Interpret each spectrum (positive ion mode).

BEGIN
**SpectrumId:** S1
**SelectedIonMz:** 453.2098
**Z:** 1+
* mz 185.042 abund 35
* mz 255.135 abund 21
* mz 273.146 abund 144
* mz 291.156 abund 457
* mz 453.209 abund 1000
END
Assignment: Ion C21H34NaO9+, likely [M+Na]+ of C21H34O9; structure open. Confidence 0.98. Elutes at 4.2 min.
Annotated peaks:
453.209: precursor
291.156: C15H24NaO4+
273.146: C15H22NaO3+
255.135: C15H20NaO2+
185.042: C6H10NaO5+

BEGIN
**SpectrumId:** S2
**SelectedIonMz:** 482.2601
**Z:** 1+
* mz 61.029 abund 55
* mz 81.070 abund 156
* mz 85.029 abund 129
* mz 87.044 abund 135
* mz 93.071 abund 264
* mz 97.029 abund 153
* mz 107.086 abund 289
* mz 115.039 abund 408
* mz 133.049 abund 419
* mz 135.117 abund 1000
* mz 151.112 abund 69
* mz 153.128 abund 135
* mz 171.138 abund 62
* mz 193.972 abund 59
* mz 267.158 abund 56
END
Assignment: Ion C21H40NO11+, likely [M+NH4]+ of C21H36O11; structure open. Likely class: Prenol lipids. Confidence 0.95. Elutes at 4.2 min.
Annotated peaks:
171.138: C10H19O2+
153.128: C10H17O+
151.112: C10H15O+
135.117: C10H15+
133.049: C5H9O4+
115.039: C5H7O3+
107.086: C8H11+
97.029: C5H5O2+
93.071: C7H9+
87.044: C4H7O2+
85.029: C4H5O2+
81.070: C6H9+
61.029: C2H5O2+

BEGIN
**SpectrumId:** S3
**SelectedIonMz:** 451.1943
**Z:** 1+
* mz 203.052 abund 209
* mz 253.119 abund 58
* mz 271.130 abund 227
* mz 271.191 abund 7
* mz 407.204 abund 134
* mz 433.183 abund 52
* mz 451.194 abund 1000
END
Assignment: Ion C21H32NaO9+, likely [M+Na]+ of C21H32O9; structure open. Likely class: Prenol lipids. Confidence 0.98. Elutes at 4.2 min.
Annotated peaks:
451.194: precursor
433.183: C21H30NaO8+
407.204: C20H32NaO7+
271.130: C15H20NaO3+
253.119: C15H18NaO2+
203.052: C6H12NaO6+

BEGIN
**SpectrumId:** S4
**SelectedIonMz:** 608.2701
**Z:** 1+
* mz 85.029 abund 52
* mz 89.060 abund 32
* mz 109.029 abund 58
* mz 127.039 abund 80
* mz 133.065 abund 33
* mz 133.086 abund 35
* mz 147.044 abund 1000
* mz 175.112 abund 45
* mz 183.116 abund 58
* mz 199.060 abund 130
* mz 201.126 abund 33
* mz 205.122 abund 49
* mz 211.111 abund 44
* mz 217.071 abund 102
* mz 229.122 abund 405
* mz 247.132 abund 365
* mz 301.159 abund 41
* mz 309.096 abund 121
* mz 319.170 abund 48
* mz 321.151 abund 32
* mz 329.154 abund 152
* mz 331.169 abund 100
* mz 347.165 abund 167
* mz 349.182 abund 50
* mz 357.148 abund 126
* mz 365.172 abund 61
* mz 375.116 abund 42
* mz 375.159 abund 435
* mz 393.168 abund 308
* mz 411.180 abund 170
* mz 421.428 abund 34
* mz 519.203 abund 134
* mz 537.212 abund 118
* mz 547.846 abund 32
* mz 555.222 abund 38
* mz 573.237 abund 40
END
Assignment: Ion C30H42NO12+, likely [M+NH4]+ of C30H38O12; structure open. Confidence 0.96. Elutes at 4.2 min.
Annotated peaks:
537.212: C30H33O9+
519.203: C30H31O8+
411.180: C24H27O6+
349.182: C23H25O3+
331.169: C23H23O2+
329.154: C23H21O2+
319.170: C22H23O2+
309.096: C15H17O7+
301.159: C22H21O+
247.132: C15H19O3+
229.122: C15H17O2+
217.071: C9H13O6+
211.111: C15H15O+
205.122: C13H17O2+
199.060: C9H11O5+
183.116: C14H15+
175.112: C12H15O+
147.044: C9H7O2+
127.039: C6H7O3+
109.029: C6H5O2+
85.029: C4H5O2+

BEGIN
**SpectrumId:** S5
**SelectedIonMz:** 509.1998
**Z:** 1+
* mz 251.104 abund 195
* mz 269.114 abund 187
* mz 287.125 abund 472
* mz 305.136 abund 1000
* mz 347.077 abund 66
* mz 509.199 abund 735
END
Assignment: Ion C23H34NaO11+, likely [M+Na]+ of C23H34O11; structure open. Confidence 0.97. Elutes at 4.2 min.
Structure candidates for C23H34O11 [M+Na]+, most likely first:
32% C=C1C(=O)OC(CC(C)=O)C1CC(=O)C(C)CCCOC1OC(COC(C)=O)C(O)C(O)C1O
68% not listed
Annotated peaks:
509.199: precursor
305.136: C15H22NaO5+
287.125: C15H20NaO4+
269.114: C15H18NaO3+
251.104: C15H16NaO2+

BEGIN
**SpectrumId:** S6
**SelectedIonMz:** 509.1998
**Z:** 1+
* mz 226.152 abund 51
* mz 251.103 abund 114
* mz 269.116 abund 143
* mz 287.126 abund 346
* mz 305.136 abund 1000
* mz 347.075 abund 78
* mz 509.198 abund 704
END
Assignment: Ion C23H34NaO11+, likely [M+Na]+ of C23H34O11; structure open. Confidence 0.98. Elutes at 4.2 min.
Structure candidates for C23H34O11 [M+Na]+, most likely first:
32% C=C1C(=O)OC(CC(C)=O)C1CC(=O)C(C)CCCOC1OC(COC(C)=O)C(O)C(O)C1O
68% not listed
Annotated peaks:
509.198: precursor
347.075: C15H16NaO8+
305.136: C15H22NaO5+
287.126: C15H20NaO4+
269.116: C15H18NaO3+
251.103: C15H16NaO2+

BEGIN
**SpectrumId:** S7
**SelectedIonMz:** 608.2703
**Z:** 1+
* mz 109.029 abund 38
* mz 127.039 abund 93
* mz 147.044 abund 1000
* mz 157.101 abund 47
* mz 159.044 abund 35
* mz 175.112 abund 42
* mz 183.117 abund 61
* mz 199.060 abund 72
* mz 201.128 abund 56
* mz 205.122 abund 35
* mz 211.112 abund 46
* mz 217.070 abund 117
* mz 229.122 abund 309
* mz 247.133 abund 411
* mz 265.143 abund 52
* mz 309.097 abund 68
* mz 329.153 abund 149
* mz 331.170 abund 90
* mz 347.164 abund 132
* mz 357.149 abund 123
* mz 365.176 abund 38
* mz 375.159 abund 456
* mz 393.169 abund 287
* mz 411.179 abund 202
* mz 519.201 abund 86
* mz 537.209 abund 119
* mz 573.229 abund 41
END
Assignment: Ion C30H42NO12+, likely [M+NH4]+ of C30H38O12; structure open. Confidence 0.96. Elutes at 4.2 min.
Annotated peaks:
519.201: C30H31O8+
411.179: C24H27O6+
331.170: C23H23O2+
329.153: C23H21O2+
309.097: C15H17O7+
265.143: C15H21O4+
247.133: C15H19O3+
229.122: C15H17O2+
217.070: C9H13O6+
211.112: C15H15O+
201.128: C14H17O+
199.060: C9H11O5+
183.117: C14H15+
175.112: C12H15O+
157.101: C12H13+
147.044: C9H7O2+
127.039: C6H7O3+

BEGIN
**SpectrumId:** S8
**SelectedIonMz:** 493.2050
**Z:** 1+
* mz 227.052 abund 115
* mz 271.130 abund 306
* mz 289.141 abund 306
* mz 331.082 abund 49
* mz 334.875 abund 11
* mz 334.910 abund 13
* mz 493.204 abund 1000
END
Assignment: Ion C23H34NaO10+, likely [M+Na]+ of C23H34O10; structure open. Confidence 0.98. Elutes at 4.2 min.
Annotated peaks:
493.204: precursor
289.141: C15H22NaO4+
271.130: C15H20NaO3+
227.052: C8H12NaO6+

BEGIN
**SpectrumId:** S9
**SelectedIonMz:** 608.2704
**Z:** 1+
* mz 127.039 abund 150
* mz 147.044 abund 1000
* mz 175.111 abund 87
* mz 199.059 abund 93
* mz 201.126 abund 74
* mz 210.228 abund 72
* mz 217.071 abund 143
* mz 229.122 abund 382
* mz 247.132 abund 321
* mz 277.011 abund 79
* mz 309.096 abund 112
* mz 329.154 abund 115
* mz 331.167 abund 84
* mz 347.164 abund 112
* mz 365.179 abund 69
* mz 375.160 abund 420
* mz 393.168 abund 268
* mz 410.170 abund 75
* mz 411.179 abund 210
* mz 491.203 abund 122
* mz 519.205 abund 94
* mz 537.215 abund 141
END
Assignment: Ion C30H42NO12+, likely [M+NH4]+ of C30H38O12; structure open. Confidence 0.96. Elutes at 4.2 min.
Annotated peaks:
537.215: C30H33O9+
411.179: C24H27O6+
329.154: C23H21O2+
309.096: C15H17O7+
247.132: C15H19O3+
229.122: C15H17O2+
217.071: C9H13O6+
199.059: C9H11O5+
175.111: C12H15O+
147.044: C9H7O2+
127.039: C6H7O3+

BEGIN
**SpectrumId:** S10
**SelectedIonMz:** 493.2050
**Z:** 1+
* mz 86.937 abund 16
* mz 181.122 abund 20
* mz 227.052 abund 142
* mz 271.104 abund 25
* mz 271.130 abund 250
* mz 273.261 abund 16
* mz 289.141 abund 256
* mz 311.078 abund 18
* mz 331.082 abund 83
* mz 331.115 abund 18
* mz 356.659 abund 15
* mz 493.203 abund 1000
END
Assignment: Ion C23H34NaO10+, likely [M+Na]+ of C23H34O10; structure open. Confidence 0.97. Elutes at 4.2 min.
Annotated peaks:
493.203: precursor
331.115: C16H20NaO6+
289.141: C15H22NaO4+
271.130: C15H20NaO3+
227.052: C8H12NaO6+
181.122: C11H17O2+

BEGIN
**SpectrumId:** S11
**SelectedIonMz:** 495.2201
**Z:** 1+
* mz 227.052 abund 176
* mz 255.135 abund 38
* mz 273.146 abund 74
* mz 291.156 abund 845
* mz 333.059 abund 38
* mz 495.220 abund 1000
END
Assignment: Ion C23H36NaO10+, likely [M+Na]+ of C23H36O10; structure open. Confidence 0.99. Elutes at 4.2 min.
Annotated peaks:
495.220: precursor
291.156: C15H24NaO4+
273.146: C15H22NaO3+
255.135: C15H20NaO2+
227.052: C8H12NaO6+

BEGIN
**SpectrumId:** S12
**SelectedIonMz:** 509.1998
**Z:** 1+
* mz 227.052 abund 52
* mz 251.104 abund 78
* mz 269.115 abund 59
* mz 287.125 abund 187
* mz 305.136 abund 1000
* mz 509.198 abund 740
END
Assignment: Ion C23H34NaO11+, likely [M+Na]+ of C23H34O11; structure open. Confidence 0.98. Elutes at 4.3 min.
Structure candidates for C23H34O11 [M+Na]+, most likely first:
32% C=C1C(=O)OC(CC(C)=O)C1CC(=O)C(C)CCCOC1OC(COC(C)=O)C(O)C(O)C1O
68% not listed
Annotated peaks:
509.198: precursor
305.136: C15H22NaO5+
287.125: C15H20NaO4+
269.115: C15H18NaO3+
251.104: C15H16NaO2+
227.052: C8H12NaO6+

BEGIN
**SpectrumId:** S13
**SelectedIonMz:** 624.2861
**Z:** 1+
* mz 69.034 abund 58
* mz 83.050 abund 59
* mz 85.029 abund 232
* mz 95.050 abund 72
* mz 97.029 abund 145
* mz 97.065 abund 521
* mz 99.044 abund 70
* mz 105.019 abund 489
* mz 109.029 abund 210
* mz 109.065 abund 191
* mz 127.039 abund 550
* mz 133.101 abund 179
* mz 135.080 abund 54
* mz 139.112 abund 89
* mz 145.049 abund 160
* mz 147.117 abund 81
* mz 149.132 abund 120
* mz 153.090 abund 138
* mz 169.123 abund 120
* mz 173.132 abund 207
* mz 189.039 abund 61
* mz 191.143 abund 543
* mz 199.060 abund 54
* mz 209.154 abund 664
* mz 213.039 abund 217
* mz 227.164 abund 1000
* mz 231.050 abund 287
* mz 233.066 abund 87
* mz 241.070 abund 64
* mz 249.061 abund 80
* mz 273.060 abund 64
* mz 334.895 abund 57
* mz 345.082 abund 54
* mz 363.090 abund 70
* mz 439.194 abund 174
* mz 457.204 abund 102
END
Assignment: Ion C27H46NO15+, likely [M+NH4]+ of C27H42O15; structure open. Confidence 0.92. Elutes at 4.3 min.
Structure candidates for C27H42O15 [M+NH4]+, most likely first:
23% CC(CCC1C(CO)=CC(=O)CC1(C)C)OC1OC(COC(=O)CC(=O)O)C(O)C(O)C1OC1OCC(O)(CO)C1O
77% not listed
Annotated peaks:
345.082: C14H17O10+
273.060: C11H13O8+
249.061: C9H13O8+
241.070: C11H13O6+
233.066: C9H13O7+
231.050: C9H11O7+
227.164: C13H23O3+
213.039: C9H9O6+
209.154: C13H21O2+
199.060: C9H11O5+
191.143: C13H19O+
189.039: C7H9O6+
173.132: C13H17+
169.123: C10H17O2+
153.090: C9H13O2+
149.132: C11H17+
147.117: C11H15+
145.049: C6H9O4+
139.112: C9H15O+
135.080: C9H11O+
133.101: C10H13+
127.039: C6H7O3+
109.065: C7H9O+
109.029: C6H5O2+
105.019: C3H5O4+
99.044: C5H7O2+
97.065: C6H9O+
97.029: C5H5O2+
95.050: C6H7O+
85.029: C4H5O2+
83.050: C5H7O+
69.034: C4H5O+

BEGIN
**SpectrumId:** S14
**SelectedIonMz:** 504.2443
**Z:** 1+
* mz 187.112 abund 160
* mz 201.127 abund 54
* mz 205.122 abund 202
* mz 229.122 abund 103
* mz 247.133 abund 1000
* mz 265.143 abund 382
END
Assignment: Ion C23H38NO11+, likely [M+NH4]+ of C23H34O11; structure open. Confidence 0.99. Elutes at 4.3 min.
Annotated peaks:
265.143: C15H21O4+
247.133: C15H19O3+
229.122: C15H17O2+
205.122: C13H17O2+
201.127: C14H17O+
187.112: C13H15O+

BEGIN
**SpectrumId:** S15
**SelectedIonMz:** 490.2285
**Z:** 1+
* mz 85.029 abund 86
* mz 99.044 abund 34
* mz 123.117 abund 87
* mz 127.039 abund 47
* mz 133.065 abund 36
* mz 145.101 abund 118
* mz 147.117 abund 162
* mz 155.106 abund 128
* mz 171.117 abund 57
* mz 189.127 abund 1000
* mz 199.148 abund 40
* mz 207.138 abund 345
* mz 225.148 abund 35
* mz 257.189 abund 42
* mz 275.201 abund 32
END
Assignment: Ion C22H36NO11+, likely [M+NH4]+ of C22H32O11; structure open. Confidence 0.96. Elutes at 4.3 min.
Annotated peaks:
207.138: C13H19O2+
189.127: C13H17O+
171.117: C13H15+
155.106: C9H15O2+
147.117: C11H15+
145.101: C11H13+
127.039: C6H7O3+
123.117: C9H15+
85.029: C4H5O2+

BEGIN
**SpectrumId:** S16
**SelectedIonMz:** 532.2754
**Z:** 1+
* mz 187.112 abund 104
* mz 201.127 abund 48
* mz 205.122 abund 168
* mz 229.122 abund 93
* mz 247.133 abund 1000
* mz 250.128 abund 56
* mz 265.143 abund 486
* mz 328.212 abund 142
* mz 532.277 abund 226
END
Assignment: Ion C25H42NO11+, likely [M+NH4]+ of C25H38O11; structure open. Confidence 0.90. Elutes at 4.4 min.
Annotated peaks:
532.277: precursor
328.212: C17H30NO5+
265.143: C15H21O4+
250.128: C10H20NO6+
247.133: C15H19O3+
229.122: C15H17O2+
205.122: C13H17O2+
201.127: C14H17O+
187.112: C13H15O+

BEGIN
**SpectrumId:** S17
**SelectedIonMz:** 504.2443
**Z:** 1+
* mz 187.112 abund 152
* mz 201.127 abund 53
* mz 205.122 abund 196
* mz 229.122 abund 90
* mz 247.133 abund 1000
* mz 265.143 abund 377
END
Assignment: Ion C23H38NO11+, likely [M+NH4]+ of C23H34O11; structure open. Confidence 0.99. Elutes at 4.4 min.
Annotated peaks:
265.143: C15H21O4+
247.133: C15H19O3+
229.122: C15H17O2+
205.122: C13H17O2+
201.127: C14H17O+
187.112: C13H15O+

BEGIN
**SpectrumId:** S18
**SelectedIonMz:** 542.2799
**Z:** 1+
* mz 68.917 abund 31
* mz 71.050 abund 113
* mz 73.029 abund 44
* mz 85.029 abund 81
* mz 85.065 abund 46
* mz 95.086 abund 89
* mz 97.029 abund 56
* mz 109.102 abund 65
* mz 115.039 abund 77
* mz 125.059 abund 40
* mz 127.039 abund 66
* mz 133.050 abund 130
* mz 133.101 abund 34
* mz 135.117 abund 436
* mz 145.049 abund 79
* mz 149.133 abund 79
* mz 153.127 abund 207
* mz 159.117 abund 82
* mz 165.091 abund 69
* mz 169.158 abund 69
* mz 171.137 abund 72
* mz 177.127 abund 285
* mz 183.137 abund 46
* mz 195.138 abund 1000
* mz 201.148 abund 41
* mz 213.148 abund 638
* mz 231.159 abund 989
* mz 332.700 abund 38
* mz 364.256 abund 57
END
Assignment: Ion C23H44NO13+, likely [M+NH4]+ of C23H40O13; structure open. Likely class: Fatty Acyls. Confidence 0.99. Elutes at 4.4 min.
Annotated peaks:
231.159: C12H23O4+
213.148: C12H21O3+
201.148: C11H21O3+
195.138: C12H19O2+
183.137: C11H19O2+
177.127: C12H17O+
171.137: C10H19O2+
169.158: C11H21O+
165.091: C10H13O2+
159.117: C12H15+
153.127: C10H17O+
149.133: C11H17+
145.049: C6H9O4+
135.117: C10H15+
133.050: C5H9O4+
127.039: C6H7O3+
125.059: C7H9O2+
115.039: C5H7O3+
109.102: C8H13+
97.029: C5H5O2+
95.086: C7H11+
85.065: C5H9O+
85.029: C4H5O2+
73.029: C3H5O2+
71.050: C4H7O+

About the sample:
Organism: Tetraneuris herbacea
Mass spectrometer: Orbitrap Fusion
Study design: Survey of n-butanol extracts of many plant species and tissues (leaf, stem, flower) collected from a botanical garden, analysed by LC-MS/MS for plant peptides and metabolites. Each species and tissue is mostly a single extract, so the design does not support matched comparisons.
Material: leaf
Setting: botanical garden, adult live plants
Study: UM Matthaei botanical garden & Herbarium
Tags: Plant peptides
MassIVE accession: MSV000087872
